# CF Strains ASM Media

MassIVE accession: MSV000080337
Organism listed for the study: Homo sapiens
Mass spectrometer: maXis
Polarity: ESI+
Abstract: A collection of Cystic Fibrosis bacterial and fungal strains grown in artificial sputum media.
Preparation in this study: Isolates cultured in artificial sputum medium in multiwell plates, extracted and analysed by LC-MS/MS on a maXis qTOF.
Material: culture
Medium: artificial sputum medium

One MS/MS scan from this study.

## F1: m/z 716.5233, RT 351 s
strong (>30%): 575.499
medium (5-30%): 121.103 135.117 [C10H15+] 151.149 [C11H19+] 153.128 [C10H17O+] 232.944 242.277 259.049 288.077 [C15H15NO3P+] 309.232 388.076 408.212 [C18H35NO7P+] 426.223 [C18H37NO8P+] 453.218 498.028 576.508 [C33H71NO4P+] 577.511 613.057
Interpretation: Level 3: PE 34:2 | C39H74NO8P | [M+H]+.
